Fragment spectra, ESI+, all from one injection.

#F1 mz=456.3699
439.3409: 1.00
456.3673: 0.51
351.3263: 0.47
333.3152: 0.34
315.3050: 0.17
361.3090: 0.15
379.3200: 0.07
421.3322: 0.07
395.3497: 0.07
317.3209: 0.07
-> Ion C26H50NO5+, likely [M+NH4]+ of C26H46O5; structure open. Likely class: Fatty Acyls. RT = 236 s.
Assigned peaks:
- 315.3050 = C23H39+
- 317.3209 = C23H41+
- 333.3152 = C23H41O+
- 351.3263 = C23H43O2+
- 361.3090 = C24H41O2+ (C2H9NO3 lost)
- 379.3200 = C24H43O3+ (C2H7NO2 lost)
- 421.3322 = C26H45O4+ (H2O + NH3 lost)
- 439.3409 = C26H47O5+ (NH3 lost)
- 456.3673 = C26H50NO5+ precursor
Possible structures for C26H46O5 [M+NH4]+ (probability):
- 0.46 CCCCCCCCCCCCCCCCCC=C1CC(CO)(COC(C)=O)OC1=O
- 0.54 not listed

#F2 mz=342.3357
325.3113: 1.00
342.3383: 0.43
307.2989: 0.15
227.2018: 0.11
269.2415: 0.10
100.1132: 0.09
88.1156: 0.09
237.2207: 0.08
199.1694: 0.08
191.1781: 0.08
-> Composition C21H44NO2+; not identified further. RT = 241 s.
Assigned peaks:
- 100.1132 = C6H14N+
- 199.1694 = C12H23O2+
- 227.2018 = C14H27O2+
- 307.2989 = C21H39O+ (H2O + NH3 lost)
- 325.3113 = C21H41O2+ (NH3 lost)
- 342.3383 = C21H44NO2+ precursor

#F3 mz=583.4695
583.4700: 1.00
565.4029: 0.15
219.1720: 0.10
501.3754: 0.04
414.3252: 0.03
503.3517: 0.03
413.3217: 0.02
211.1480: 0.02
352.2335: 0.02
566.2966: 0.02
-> No annotation. RT = 243 s

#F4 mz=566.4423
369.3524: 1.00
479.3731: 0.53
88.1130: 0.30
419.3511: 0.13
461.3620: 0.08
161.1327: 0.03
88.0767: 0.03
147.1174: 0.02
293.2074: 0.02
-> Composition C33H60NO6+; not identified further. Likely class: Steroids and steroid derivatives. RT = 246 s.
Assigned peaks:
- 369.3524 = C27H45+
- 419.3511 = C27H47O3+
- 461.3620 = C29H49O4+
- 479.3731 = C29H51O5+ (C4H9NO lost)

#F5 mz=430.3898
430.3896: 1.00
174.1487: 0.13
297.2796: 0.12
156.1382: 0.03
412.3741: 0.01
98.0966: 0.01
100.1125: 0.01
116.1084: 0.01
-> Ion C25H52NO4+, likely [M+H]+ of C25H51NO4; structure open. Likely class: Fatty Acyls. RT = 254 s.
Assigned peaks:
- 98.0966 = C6H12N+
- 100.1125 = C6H14N+
- 156.1382 = C9H18NO+
- 174.1487 = C9H20NO2+
- 297.2796 = C19H37O2+
- 430.3896 = C25H52NO4+ precursor
Possible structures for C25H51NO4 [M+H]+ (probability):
- 0.17 CCCCCCCCCCCCCCCC(=O)OC(C)CN(CC(C)O)CC(C)O (in silico)
- 0.83 not listed

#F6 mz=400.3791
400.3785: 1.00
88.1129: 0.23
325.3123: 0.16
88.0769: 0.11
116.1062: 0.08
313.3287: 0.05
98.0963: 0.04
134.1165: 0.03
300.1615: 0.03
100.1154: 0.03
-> Ion C24H50NO3+, likely [M+H]+ of C24H49NO3; structure open. Likely class: Fatty Acyls. RT = 259 s.
Assigned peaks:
- 88.1129 = C5H14N+
- 98.0963 = C6H12N+
- 116.1062 = C6H14NO+
- 325.3123 = C21H41O2+ (C3H9NO lost)
- 400.3785 = C24H50NO3+ precursor
Possible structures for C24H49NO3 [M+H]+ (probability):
- 0.10 N,N-bis(3-hydroxypropyl)octadecanamide, CCCCCCCCCCCCCCCCCC(=O)N(CCCO)CCCO
- 0.04 N,N-bis(2-hydroxypropyl)octadecanamide, CCCCCCCCCCCCCCCCCC(=O)N(CC(C)O)CC(C)O
- 0.86 not listed

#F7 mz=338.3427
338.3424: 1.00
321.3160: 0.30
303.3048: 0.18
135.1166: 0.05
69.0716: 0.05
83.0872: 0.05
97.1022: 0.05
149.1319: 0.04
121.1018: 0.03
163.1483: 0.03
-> Composition C22H44NO+; not identified further. Likely class: Fatty Acyls. RT = 266 s.
Assigned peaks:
- 97.1022 = C7H13+
- 121.1018 = C9H13+
- 135.1166 = C10H15+
- 149.1319 = C11H17+
- 163.1483 = C12H19+
- 303.3048 = C22H39+ (H2O + NH3 lost)
- 321.3160 = C22H41O+ (NH3 lost)
- 338.3424 = C22H44NO+ precursor

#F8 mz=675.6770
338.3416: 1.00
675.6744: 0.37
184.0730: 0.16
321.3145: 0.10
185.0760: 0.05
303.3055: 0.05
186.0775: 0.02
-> Composition C44H87N2O2+; not identified further. RT = 268 s.
Assigned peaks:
- 303.3055 = C22H39+
- 321.3145 = C22H41O+
- 338.3416 = C22H44NO+
- 675.6744 = C44H87N2O2+ precursor

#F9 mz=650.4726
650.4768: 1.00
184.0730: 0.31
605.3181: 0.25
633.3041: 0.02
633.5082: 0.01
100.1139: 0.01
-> PC 26:0, C34H68NO8P, [M+H]+; phosphatidylcholine by its class-specific fragments. RT = 270 s.
Assigned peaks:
- 184.0730 = C5H15NO4P+
- 650.4768 = C34H69NO8P+ precursor

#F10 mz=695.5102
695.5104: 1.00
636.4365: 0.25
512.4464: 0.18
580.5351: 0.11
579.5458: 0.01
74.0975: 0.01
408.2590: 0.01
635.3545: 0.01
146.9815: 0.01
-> [M+Na]+ of SM 32:2;O2, C37H73N2O6P. RT = 271 s.
Assigned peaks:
- 74.0975 = C4H12N+
- 636.4365 = C34H64NNaO6P+ (C3H9N lost)
- 695.5104 = C37H73N2NaO6P+ precursor

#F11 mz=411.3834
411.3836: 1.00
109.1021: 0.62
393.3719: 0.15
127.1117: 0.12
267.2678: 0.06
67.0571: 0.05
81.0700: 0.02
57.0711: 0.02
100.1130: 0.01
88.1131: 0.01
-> Composition C26H51O3+; not identified further. Likely class: Fatty Acyls. RT = 272 s.
Assigned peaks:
- 109.1021 = C8H13+
- 127.1117 = C8H15O+
- 267.2678 = C18H35O+
- 393.3719 = C26H49O2+ (H2O lost)
- 411.3836 = C26H51O3+ precursor

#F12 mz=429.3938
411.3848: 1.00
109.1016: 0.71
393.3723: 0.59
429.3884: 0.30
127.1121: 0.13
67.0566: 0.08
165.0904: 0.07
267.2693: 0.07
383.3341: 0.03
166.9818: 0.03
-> Ion C26H53O4+, likely [M+H]+ of C26H52O4; structure open. Likely class: Fatty Acyls. RT = 272 s.
Assigned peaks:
- 109.1016 = C8H13+
- 127.1121 = C8H15O+
- 267.2693 = C18H35O+
- 393.3723 = C26H49O2+ (2 H2O lost)
- 411.3848 = C26H51O3+ (H2O lost)

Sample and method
Study design: Plasma untargeted metabolomics and lipidomics of scleroderma patients at low or high risk of pulmonary arterial hypertension (PAH) compared with healthy controls. High-risk patients underwent catheterization and were classed as normal, borderline or PAH. Blood was drawn at rest and at peak exercise.
Sample: method: reversed-phase LC-MS, positive mode, QTOF; run type: pooled QC
Data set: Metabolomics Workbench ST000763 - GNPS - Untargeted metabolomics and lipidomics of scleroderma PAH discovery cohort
Tags: Metabolomics Workbench, ST000763, MS analysis
